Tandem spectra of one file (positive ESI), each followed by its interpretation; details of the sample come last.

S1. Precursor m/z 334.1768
334.1770 20 C17H24N3O4+ (precursor)
317.1155 3
264.1431 3
263.1399 19 C14H19N2O3+ loss of C3H5NO
229.1554 30 C11H21N2O3+ loss of C6H3NO
169.0978 11 C8H13N2O2+ loss of C9H11NO2
166.0868 3
141.1027 11 C7H13N2O+ loss of C10H11NO3
116.0713 7 C5H10NO2+
107.0498 41 C7H7O+
86.0972 4 C5H12N+
84.0816 5 C5H10N+
71.0693 3
70.0660 100 C4H8N+
Assignment: C17H24N3O4+; most likely C17H23N3O4 as [M+H]+. No structure assigned. Elutes at 6.9 min.

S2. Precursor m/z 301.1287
301.1287 34 C14H21O7+ (precursor)
283.1086 17
228.0955 11
227.0921 75 C11H15O5+ loss of C3H6O2
209.0818 23 C11H13O4+ loss of C3H8O3
182.0535 11
181.0502 100 C9H9O4+ loss of C5H12O3
171.1134 10
156.0741 10
155.0708 100 C8H11O3+ loss of C6H10O4
140.0473 66 C7H8O3+•
123.0447 16 C7H7O2+ loss of C7H14O5
73.0293 48 C3H5O2+
72.0817 15
Assignment: C14H21O7+; most likely C14H20O7 as [M+H]+. No structure assigned. Elutes at 6.8 min.
Structure candidates for C14H20O7 [M+H]+, most likely first: 8% COc1cc(C(=O)CCO)cc(OC)c1OC(CO)CO (in silico); 6% COc1cc(C(=O)CCOCC(O)CO)cc(OC)c1O (in silico); 86% none of these

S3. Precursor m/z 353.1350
353.1304 19
335.1244 13
224.0924 26 C11H14NO4+ loss of C5H7NO3
188.0711 17 C11H10NO2+ loss of C5H11NO5
171.0445 24 C11H7O2+ loss of C5H14N2O5
161.0602 24 C10H9O2+ loss of C6H12N2O5
147.0768 11 C5H11N2O3+
145.0652 20 C10H9O+
130.0504 100 C5H8NO3+
117.0704 10 C9H9+
107.0498 8 C7H7O+
102.0556 9 C4H8NO2+
91.0549 18 C7H7+
84.0451 72 C4H6NO+
Assignment: C16H21N2O7+; most likely C16H20N2O7 as [M+H]+. No structure assigned. Likely class: Carboxylic acids and derivatives. Elutes at 6.9 min.

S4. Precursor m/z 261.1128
261.1104 10
233.1178 7 C14H17O3+ loss of CO
229.0866 15 C14H13O3+ loss of CH4O
211.0759 4
202.0948 16
201.0916 100 C13H13O2+ loss of C2H4O2
183.0810 7 C13H11O+ loss of C2H6O3
174.1002 5
173.0967 31 C12H13O+ loss of C3H4O3
160.0844 13
159.0809 88 C11H11O+ loss of C4H6O3
145.0654 9 C10H9O+ loss of C5H8O3
131.0862 4
112.0764 7
Assignment: Composition C15H17O4+; not identified further. Elutes at 6.9 min.

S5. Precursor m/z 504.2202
358.1704 10
357.1670 54 C16H25N2O7+ loss of C5H9NO4
329.1719 23 C15H25N2O6+ loss of C6H9NO5
319.1513 9 C13H23N2O7+ loss of C8H11NO4
186.0770 14 C8H12NO4+
168.0663 18 C8H10NO3+
163.0609 9 C6H11O5+
148.0610 28 C5H10NO4+
144.1025 34 C7H14NO2+
144.0661 19 C6H10NO3+
138.0555 100 C7H8NO2+
126.0556 16 C6H8NO2+
85.0293 9 C4H5O2+
72.0817 16 C4H10N+
Assignment: C21H34N3O11+; most likely C21H33N3O11 as [M+H]+. No structure assigned. Elutes at 6.8 min.
Structure candidates for C21H33N3O11 [M+H]+, most likely first: 14% CC(=O)NC1C2OCC(O2)C(O)C1OC(C)C(=O)NC(C(=O)NC(CCC(=O)O)C(=O)O)C(C)C (in silico); 86% none of these

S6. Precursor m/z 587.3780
587.3795 100 C27H51N6O8+ (precursor)
247.0820 25 C10H15O7+
229.1182 34 C8H15N5O3+•
205.0715 45 C8H13O6+
201.1239 87 C9H17N2O3+
187.0605 54 C8H11O5+
147.1130 21 C6H15N2O2+
129.1029 28 C6H13N2O+
127.0397 39 C6H7O3+
109.0291 40 C6H5O2+
86.0973 74 C5H12N+
85.0293 39 C4H5O2+
84.0815 26 C5H10N+
72.0816 56 C4H10N+
Assignment: C27H51N6O8+; most likely C27H50N6O8 as [M+H]+. No structure assigned. Elutes at 6.8 min.

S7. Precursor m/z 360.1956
360.1965 40 C16H30N3O4S+ (precursor)
343.0932 7
248.1153 8
247.1119 52 C10H19N2O3S+ loss of C6H11NO
211.1447 7 C11H19N2O2+ loss of C5H11NO2S
205.0741 6
188.0714 5 C11H10NO2+ loss of C5H20N2O2S
137.0606 8 C8H9O2+
127.0395 5 C6H7O3+
107.0499 6 C7H7O+
86.0973 20 C5H12N+
85.0291 9 C4H5O2+
72.0816 19 C4H10N+
70.0660 100 C4H8N+
Assignment: C16H30N3O4S+; most likely C16H29N3O4S as [M+H]+. No structure assigned. Elutes at 6.9 min.

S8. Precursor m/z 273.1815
273.1829 10 C13H25N2O4+ (precursor)
255.1724 8 C13H23N2O3+ loss of H2O
237.1494 3
199.0969 5 C10H15O4+ loss of C3H10N2
189.1240 23 C8H17N2O3+ loss of C5H8O
184.0735 6
181.0867 8 C10H13O3+ loss of C3H12N2O
153.0548 4
143.1182 6 C7H15N2O+ loss of C6H10O3
127.0955 9
126.0919 100 C7H12NO+ loss of C6H13NO3
85.0849 2
84.0815 50 C5H10N+ loss of C8H15NO4
57.0708 9 C4H9+
Assignment: C13H25N2O4+; most likely C13H24N2O4 as [M+H]+. No structure assigned. Elutes at 6.9 min.
Structure candidates for C13H24N2O4 [M+H]+, most likely first: 15% CCCCC(=O)NC(CCCCNC(C)=O)C(=O)O (in silico); 10% 2-acetamido-6-(pentanoylamino)hexanoic acid, CCCCC(=O)NCCCCC(NC(C)=O)C(=O)O; 3% CC(=O)NCCCCC(NC(=O)CC(C)C)C(=O)O (in silico); 72% none of these

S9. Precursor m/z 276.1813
276.1818 65 C13H26NO5+ (precursor)
260.0925 7
259.1038 8
231.1793 13
230.1759 100 C12H24NO3+ loss of CH2O2
212.1653 42 C12H22NO2+ loss of CH2O2 + H2O
194.1549 7 C12H20NO+ loss of CH6O4
167.0707 3
148.0761 4
146.0605 12 C9H8NO+ loss of C4H18O4
123.0446 4 C7H7O2+ loss of C6H19NO3
107.0496 9 C7H7O+ loss of C6H19NO4
98.0608 10 C5H8NO+ loss of C8H18O4
70.0661 14 C4H8N+
Assignment: C13H26NO5+; most likely C13H25NO5 as [M+H]+. No structure assigned. Elutes at 6.8 min.

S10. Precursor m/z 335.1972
335.2010 32 C18H27N2O4+ (precursor)
264.1440 12
230.1593 8
229.1555 73 C11H21N2O3+ loss of C7H6O
220.1201 71
136.0623 49
120.0814 19 C8H10N+
116.0713 62 C5H10NO2+
108.0530 7
107.0499 100 C7H7O+
86.0972 50 C5H12N+
84.0816 42 C5H10N+
71.0693 14
70.0660 90 C4H8N+
Assignment: C18H27N2O4+; most likely C18H26N2O4 as [M+H]+. No structure assigned. Elutes at 6.9 min.

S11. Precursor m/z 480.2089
320.2320 35
295.1287 13
163.0608 12 C6H11O5+
145.0498 51 C6H9O4+
139.0758 64 C8H11O2+
127.0395 38 C6H7O3+
120.0814 100
107.0500 46 C7H7O+
97.0291 37 C5H5O2+
86.0971 31
85.0293 100 C4H5O2+
84.0815 12
72.0817 52
70.0660 9
Assignment: Composition C20H34NO12+; not identified further. Elutes at 6.9 min.

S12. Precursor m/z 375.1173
375.1172 100 C16H20N2NaO7+ (precursor)
358.0909 5 C16H17NNaO7+ loss of NH3
247.0582 9
201.0528 6 C10H10NaO3+ loss of C6H10N2O4
169.0590 18 C5H10N2NaO3+
152.0325 10 C5H7NNaO3+
151.0757 3 C9H11O2+
151.0484 17 C5H8N2NaO2+
137.0600 8 C8H9O2+
133.0653 4 C9H9O+
124.0378 5 C4H7NNaO2+
123.0536 9 C4H8N2NaO+
107.0499 9 C7H7O+
84.0817 5 C5H10N+
Assignment: C16H20N2NaO7+; most likely C16H20N2O7 as [M+Na]+. No structure assigned. Elutes at 6.9 min.

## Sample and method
Sample origin: Cyrtopodium glutiniferum
Acquired on: Q Exactive Plus
Preparation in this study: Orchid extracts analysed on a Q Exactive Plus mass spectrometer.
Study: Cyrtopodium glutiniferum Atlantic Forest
